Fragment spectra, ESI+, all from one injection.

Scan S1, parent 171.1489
55.0544 5 C4H7+
57.0701 13 C4H9+
67.0543 3 C5H7+
69.0699 5 C5H9+
72.0443 35 C3H6NO+ loss of C6H13N
73.0283 4
83.0854 12 C6H11+ loss of C3H8N2O
84.0443 18 C4H6NO+ loss of C5H13N
89.0708 65 C3H9N2O+ loss of C6H10
93.0699 3 C7H9+ loss of C2H10N2O
97.0076 4
107.0854 5 C8H11+ loss of CH8N2O
109.1010 4 C8H13+ loss of CH6N2O
111.0802 3 C7H11O+ loss of C2H8N2
120.0234 3
125.0960 4 C8H13O+ loss of CH6N2
130.0078 4
130.0497 34
148.0183 11
148.9767 9
153.0907 5
171.1491 100 C9H19N2O+ (precursor)
-> Likely formula C9H18N2O ([M+H]+, ion C9H19N2O+). Estimated probability 0.91. tR 319 s.
Candidates for C9H18N2O [M+H]+, with the chance of each: 3-Cyclohexyl-1,1-dimethylurea, CN(C)C(=O)NC1CCCCC1: 14%; none of these: 86%

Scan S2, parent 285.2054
67.0542 10 C5H7+
69.0699 15 C5H9+
71.0855 14 C5H11+
81.0698 25 C6H9+
83.0854 16 C6H11+
85.0647 10 C5H9O+
87.0439 19 C4H7O2+
95.0854 25 C7H11+
97.1011 14 C7H13+
99.0803 27 C6H11O+
107.0854 23 C8H11+
109.1011 14 C8H13+
115.0388 19 C5H7O3+
121.1011 11 C9H13+
133.1010 11 C10H13+
147.1166 10 C11H15+
165.1270 11 C11H17O+
203.1792 20 C15H23+ loss of CH6O4
240.2319 31
245.1167 12
249.1846 56 C16H25O2+ loss of 2 H2O
267.1950 100 C16H27O3+ loss of H2O
-> The ion is C16H29O4+. Estimated probability 1.00. tR 321 s.

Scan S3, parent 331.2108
55.0545 13 C4H7+
69.0699 10 C5H9+
81.0698 8 C6H9+
83.0490 15 C5H7O+
83.0854 14 C6H11+
93.0697 7 C7H9+
95.0853 6 C7H11+
97.0647 7 C6H9O+
101.0596 78 C5H9O2+
107.0854 7 C8H11+
109.1011 6 C8H13+
111.0439 100
111.0802 6 C7H11O+
121.1011 5 C9H13+
129.0544 85 C6H9O3+
147.0649 56 C6H11O4+
149.0592 5
149.1322 48 C11H17+
167.1428 53 C11H19O+
185.1534 48
295.1902 17 C17H27O4+ loss of 2 H2O
313.2014 11 C17H29O5+ loss of H2O
-> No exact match. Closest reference: 3-hydroxyundecanoyl glutamic acid, CCCCCCCCC(O)CC(=O)NC(CCC(=O)O)C(=O)O ([M+H]+ 332.2068), shifted by -0.9952 (+CH -N). That gives C17H30O6 ([M+H]+). The formula is firmer than the structure. tR 325 s.

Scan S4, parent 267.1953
57.0337 17 C3H5O+
67.0543 10 C5H7+
69.0699 11 C5H9+
71.0855 16 C5H11+
81.0698 17 C6H9+
83.0854 10 C6H11+
85.0647 10 C5H9O+
93.0698 13 C7H9+
95.0854 23 C7H11+
99.0803 18 C6H11O+
107.0854 13 C8H11+
109.1010 14 C8H13+
121.1009 13 C9H13+
133.1011 11 C10H13+
137.0961 11 C9H13O+
147.1166 10 C11H15+
149.1322 10 C11H17+
151.1116 29 C10H15O+
203.1793 13
239.2002 34
249.1845 38 C16H25O2+ loss of H2O
267.1949 100 C16H27O3+ (precursor)
-> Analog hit: FA 18:3;O | [M+H]+ | delta -28.0313 | -C2H4. Likely C16H26O3, observed as [M+H]+. The link is tentative. tR 330 s.

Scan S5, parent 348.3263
57.0701 2
58.0654 14 C3H8N+
67.0543 1
69.0698 2 C5H9+
71.0856 2
81.0697 3 C6H9+
83.0854 2 C6H11+
91.0541 44 C7H7+
92.0575 7
95.0855 3 C7H11+
97.1010 2 C7H13+
107.0854 1
109.1012 2
118.0861 6
119.0847 2
121.1013 1
240.2684 5 C16H34N+
254.2474 3 C16H32NO+ loss of C7H10
255.2508 9
256.2632 16 C16H34NO+ loss of C7H8
257.2657 2
348.3253 100 C23H42NO+ (precursor)
-> Likely formula C23H42NO ([M]+, ion C23H42NO+). Estimated probability 0.91. tR 338 s.
Candidates for C23H42NO [M]+, with the chance of each: CCCCCCCCCCCCC(O)C[N+](C)(C)Cc1ccccc1 (in silico): 8%; CC(O)CCCCCCCCCCCC[N+](C)(C)Cc1ccccc1 (in silico): 3%; none of these: 89%

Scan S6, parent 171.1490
55.0545 4 C4H7+
57.0701 3
67.0543 2
69.0698 4 C5H9+
72.0443 34 C3H6NO+ loss of C6H13N
83.0854 11 C6H11+ loss of C3H8N2O
84.0443 20 C4H6NO+ loss of C5H13N
89.0708 65 C3H9N2O+ loss of C6H10
93.0697 3 C7H9+ loss of C2H10N2O
97.0075 3
107.0854 3 C8H11+ loss of CH8N2O
109.1011 3 C8H13+ loss of CH6N2O
111.0803 2
120.0235 3
125.0959 3 C8H13O+ loss of CH6N2
130.0078 2
130.0497 33
130.9664 3
148.0183 6
148.9770 8
153.0909 5
171.1491 100 C9H19N2O+ (precursor)
-> Likely formula C9H18N2O ([M+H]+, ion C9H19N2O+). Estimated probability 0.91. tR 339 s.
Candidates for C9H18N2O [M+H]+, with the chance of each: 3-Cyclohexyl-1,1-dimethylurea, CN(C)C(=O)NC1CCCCC1: 14%; none of these: 86%

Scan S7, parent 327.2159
55.0545 19 C4H7+
69.0699 6 C5H9+
81.0698 11 C6H9+
83.0490 19 C5H7O+
83.0854 13 C6H11+
93.0698 4 C7H9+
95.0854 7 C7H11+
97.0647 5 C6H9O+
97.1011 10 C7H13+
101.0596 77 C5H9O2+
107.0854 10 C8H11+
109.1010 4 C8H13+
111.0439 100
111.0801 4 C7H11O+
121.1010 9 C9H13+
125.0959 5
129.0544 56 C6H9O3+
147.0649 29 C6H11O4+
163.1478 34 C12H19+
181.1584 26 C12H21O+
199.1690 10
309.2064 5 C18H29O4+ loss of H2O
-> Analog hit: 3-hydroxylauroyl glutamic acid | CCCCCCCCCC(O)CC(=O)NC(CCC(=O)O)C(=O)O | [M+H-H2O]+ | delta -0.9952 | +CH -N. Ion formula C18H31O5+. Treat the relationship as a lead only. tR 342 s.

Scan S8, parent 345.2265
55.0545 14 C4H7+
69.0698 5 C5H9+
81.0698 10 C6H9+
83.0490 14 C5H7O+
83.0854 10 C6H11+
91.0541 12 C7H7+
95.0855 6 C7H11+
97.1011 8 C7H13+
101.0596 75 C5H9O2+
107.0854 7 C8H11+
111.0439 100 C6H7O2+
111.0801 5 C7H11O+
121.1010 8 C9H13+
125.0960 5 C8H13O+
129.0544 79 C6H9O3+
147.0650 38 C6H11O4+
163.1479 38 C12H19+
181.1585 40 C12H21O+
199.1691 43 C12H23O2+
254.2474 9
309.2061 11 C18H29O4+ loss of 2 H2O
327.2159 8 C18H31O5+ loss of H2O
-> Likely formula C18H32O6 ([M+H]+, ion C18H33O6+). Estimated probability 0.99. tR 344 s.
Candidates for C18H32O6 [M+H]+, with the chance of each: O=C(O)CCCCCCCCCCCOC(=O)CCCCC(=O)O (in silico): 12%; none of these: 88%

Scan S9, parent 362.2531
55.0544 17 C4H7+
69.0699 15 C5H9+
81.0698 27 C6H9+
83.0490 16 C5H7O+
83.0854 19 C6H11+
84.0807 15
91.0541 24 C7H7+
95.0854 19 C7H11+
97.1011 19 C7H13+
101.0596 83 C5H9O2+
107.0854 14 C8H11+
109.1010 17 C8H13+
111.0439 96 C6H7O2+
121.1010 20 C9H13+
129.0544 100 C6H9O3+
147.0650 92 C6H11O4+
163.1478 52 C12H19+
181.1584 64 C12H21O+
189.1118 15 C9H17O4+
199.1690 90 C12H23O2+
309.2057 21 C18H29O4+ loss of 2 H2O + NH3
327.2157 49 C18H31O5+ loss of H2O + NH3
-> Likely formula C18H32O6 ([M+NH4]+, ion C18H36NO6+). Estimated probability 0.99. tR 344 s.
Candidates for C18H32O6 [M+NH4]+, with the chance of each: O=C(O)CCCCCCCCCCCOC(=O)CCCCC(=O)O (in silico): 12%; none of these: 88%

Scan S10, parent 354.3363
57.0701 2
67.0543 3
71.0491 8 C4H7O+
81.0698 7 C6H9+
83.0855 2
91.0540 2
93.0698 2
95.0854 4 C7H11+
107.0854 3
109.1011 4
123.0802 3
123.1167 2
127.0751 8 C7H11O2+
133.1013 3
151.1115 4 C10H15O+
155.1427 7 C10H19O+
169.1221 100 C10H17O2+
170.1253 5
186.2214 4
200.2003 2
337.1764 2
354.3359 77 C22H44NO2+ (precursor)
-> Ion formula probably C22H44NO2+. Estimated probability 0.77. tR 344 s.

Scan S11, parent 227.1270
55.0545 7 C4H7+
67.0543 10 C5H7+
69.0335 2 C4H5O+
69.0699 3 C5H9+
79.0542 4 C6H7+
81.0698 5 C6H9+
83.0854 8 C6H11+
93.0697 4 C7H9+
95.0854 3 C7H11+
97.1011 27 C7H13+
100.1119 8
107.0854 10 C8H11+
109.1010 8 C8H13+
125.0959 37 C8H13O+
135.0802 5 C9H11O+ loss of C3H8O3
143.1065 2 C8H15O2+ loss of C4H4O2
153.0907 4 C9H13O2+ loss of C3H6O2
171.1013 5 C9H15O3+ loss of C3H4O
186.1850 2
189.1118 24 C9H17O4+ loss of C3H2
209.1678 2
227.1274 100 C12H19O4+ (precursor)
-> The ion is C12H19O4+. May be an in-source fragment. Estimated probability 1.00. tR 346 s.

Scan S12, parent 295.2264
67.0543 41 C5H7+
69.0699 26 C5H9+
71.0855 29 C5H11+
79.0542 18 C6H7+
81.0698 51 C6H9+
83.0854 31 C6H11+
93.0698 36 C7H9+
95.0854 51 C7H11+
97.1011 28 C7H13+
99.0804 25 C6H11O+
107.0855 31 C8H11+
109.1011 31 C8H13+
111.0804 35 C7H11O+
121.1011 31 C9H13+
125.0959 30 C8H13O+
133.1009 27 C10H13+
135.1167 27 C10H15+
149.1322 24 C11H17+
151.1116 21 C10H15O+
189.1123 19
277.2158 100 C18H29O2+ loss of H2O
295.2265 70 C18H31O3+ (precursor)
-> The ion is C18H31O3+. Estimated probability 1.00. tR 349 s.

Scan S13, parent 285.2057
57.0701 24 C4H9+
67.0543 35 C5H7+
69.0699 32 C5H9+
81.0698 43 C6H9+
83.0854 32 C6H11+
85.0759 86
86.0599 82
93.0698 26 C7H9+
95.0854 56 C7H11+
97.1011 30 C7H13+
103.0865 88
109.1011 34 C8H13+
121.1010 44 C9H13+
133.1008 27 C10H13+
147.1168 34 C11H15+
203.1793 45 C15H23+ loss of CH6O4
221.1898 40 C15H25O+ loss of CH2O2 + H2O
240.2318 44
249.1846 89 C16H25O2+ loss of 2 H2O
254.2111 56
267.1949 22 C16H27O3+ loss of H2O
285.2065 100 C16H29O4+ (precursor)
-> The ion is C16H29O4+. Estimated probability 1.00. tR 349 s.

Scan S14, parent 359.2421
55.0545 10 C4H7+
69.0699 11 C5H9+
81.0698 9 C6H9+
83.0854 31 C6H11+
85.0647 24 C5H9O+
93.0698 6 C7H9+
95.0854 7 C7H11+
97.1011 33 C7H13+
107.0854 13 C8H11+
111.0803 15 C7H11O+
125.0959 54 C8H13O+
135.1166 16 C10H15+
139.1116 6 C9H15O+
153.0908 13 C9H13O2+
153.1271 18 C10H17O+
171.1012 13 C9H15O3+
175.0963 34 C8H15O4+
189.1119 100 C9H17O4+
203.1274 11 C10H19O4+
217.1430 17 C11H21O4+
323.2221 7 C19H31O4+ loss of 2 H2O
341.2321 12 C19H33O5+ loss of H2O
-> Likely formula C19H34O6 ([M+H]+, ion C19H35O6+). Estimated probability 0.98. tR 350 s.

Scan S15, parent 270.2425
57.0701 100 C4H9+
61.0398 36
67.0543 30 C5H7+
69.0699 71 C5H9+
71.0855 30 C5H11+
81.0699 84 C6H9+
83.0854 61 C6H11+
95.0854 96 C7H11+
97.1011 63 C7H13+
109.1011 77 C8H13+
111.1167 33 C8H15+
121.1011 31 C9H13+
123.1167 34 C9H15+
127.1116 81 C8H15O+
133.1010 30 C10H13+
135.1168 33 C10H15+
186.1850 25 C11H24NO+ loss of C5H8O
217.1949 76 C16H25+ loss of 2 H2O + NH3
235.2055 56 C16H27O+ loss of H2O + NH3
240.2319 56 C15H30NO+ loss of CH2O
254.1119 56
270.2415 77 C16H32NO2+ (precursor)
-> The ion is C16H32NO2+. Estimated probability 0.99. tR 364 s.

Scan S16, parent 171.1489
55.0545 3 C4H7+
69.0701 2
71.0491 2
72.0443 27 C3H6NO+ loss of C6H13N
83.0854 8 C6H11+ loss of C3H8N2O
84.0443 19 C4H6NO+ loss of C5H13N
89.0708 58 C3H9N2O+ loss of C6H10
93.0698 2
97.0075 2
97.0648 2
107.0856 3 C8H11+ loss of CH8N2O
109.1014 2
111.0439 2
111.0805 2
125.0959 3 C8H13O+ loss of CH6N2
130.0498 31
130.0859 2
131.0537 2
148.0183 3
148.9768 5
153.0907 4
171.1490 100 C9H19N2O+ (precursor)
-> Likely formula C9H18N2O ([M+H]+, ion C9H19N2O+). Estimated probability 0.92. tR 366 s.
Candidates for C9H18N2O [M+H]+, with the chance of each: 3-Cyclohexyl-1,1-dimethylurea, CN(C)C(=O)NC1CCCCC1: 14%; none of these: 86%

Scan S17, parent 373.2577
55.0545 9 C4H7+
57.0701 7 C4H9+
69.0698 10 C5H9+
81.0698 8 C6H9+
83.0854 41 C6H11+
91.0541 5 C7H7+
93.0698 5 C7H9+
95.0854 7 C7H11+
97.1010 15 C7H13+
107.0854 6 C8H11+
111.0803 23 C7H11O+
121.1011 7 C9H13+
125.0959 19 C8H13O+
129.0908 7 C7H13O2+
139.0751 8 C8H11O2+
139.1115 7 C9H15O+
157.0857 12 C8H13O3+
175.0963 59 C8H15O4+
189.1119 29 C9H17O4+
203.1275 14 C10H19O4+
231.1587 5 C12H23O4+
255.2315 100 C16H31O2+
-> Likely formula C20H36O6 ([M+H]+, ion C20H37O6+). Likely class: Fatty Acyls. Estimated probability 0.96. tR 368 s.
Candidates for C20H36O6 [M+H]+, with the chance of each: O=C(O)CCCCCCCCCCCOC(=O)CCCCCCC(=O)O (in silico): 9%; CCCCCCCCCCC(OC(=O)CCCCCCC(=O)O)C(=O)O (in silico): 3%; none of these: 88%

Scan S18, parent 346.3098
55.0545 3
57.0701 4
67.0543 3
69.0699 6 C5H9+
71.0491 10 C4H7O+
71.0855 3
81.0698 7 C6H9+
83.0854 5 C6H11+
85.1010 3
91.0541 8 C7H7+
95.0854 10 C7H11+
97.1011 4
101.0596 9
109.1010 6 C8H13+
111.0439 4
123.1166 3
129.0544 4
136.1119 9 C9H14N+
147.0650 3
211.2053 100 C14H27O+
212.2088 7
346.3099 40 C23H40NO+ (precursor)
-> Likely formula C23H40NO ([M]+, ion C23H40NO+). Estimated probability 0.95. tR 370 s.
Candidates for C23H40NO [M]+, with the chance of each: CCCCCCCCCCC(=O)CCC[N+](C)(C)Cc1ccccc1 (in silico): 17%; none of these: 83%

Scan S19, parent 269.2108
57.0701 31 C4H9+
67.0543 13 C5H7+
69.0699 13 C5H9+
71.0491 9 C4H7O+
71.0855 25 C5H11+
81.0698 26 C6H9+
83.0854 13 C6H11+
85.1011 24 C6H13+
93.0698 10 C7H9+
95.0854 52 C7H11+
98.0600 24
107.0854 10 C8H11+
109.1011 24 C8H13+
121.1011 17 C9H13+
123.1166 8 C9H15+
135.1167 12 C10H15+
147.1167 8 C11H15+
169.1584 33 C11H21O+
209.1897 38 C14H25O+ loss of C2H4O2
215.1792 9 C16H23+ loss of 3 H2O
251.2003 29 C16H27O2+ loss of H2O
269.2108 100 C16H29O3+ (precursor)
-> The ion is C16H29O3+. Estimated probability 1.00. tR 372 s.

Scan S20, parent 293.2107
67.0543 2 C5H7+
71.0855 6 C5H11+
81.0698 3 C6H9+
93.0697 2 C7H9+
95.0490 5 C6H7O+
95.0854 4 C7H11+
99.0804 5 C6H11O+
107.0853 2 C8H11+
109.1011 2 C8H13+
119.0854 2 C9H11+
121.1010 2 C9H13+
133.1010 2 C10H13+
149.0960 3 C10H13O+
151.1116 31 C10H15O+
152.1151 2
159.1163 2 C12H15+
163.1115 2 C11H15O+
165.1272 2 C11H17O+
177.1273 4 C12H17O+
223.1328 2 C13H19O3+ loss of C5H10
275.2002 6 C18H27O2+ loss of H2O
293.2106 100 C18H29O3+ (precursor)
-> The ion is C18H29O3+. Estimated probability 1.00. tR 372 s.

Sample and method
Source given for the study: built environment
MS platform: Q Exactive
Run details: material: metal surface swab; method: C18 positive ESI Q Exactive Plus; extract: 50% ethanol; surface location: stair_handrail; setting: research building
Project: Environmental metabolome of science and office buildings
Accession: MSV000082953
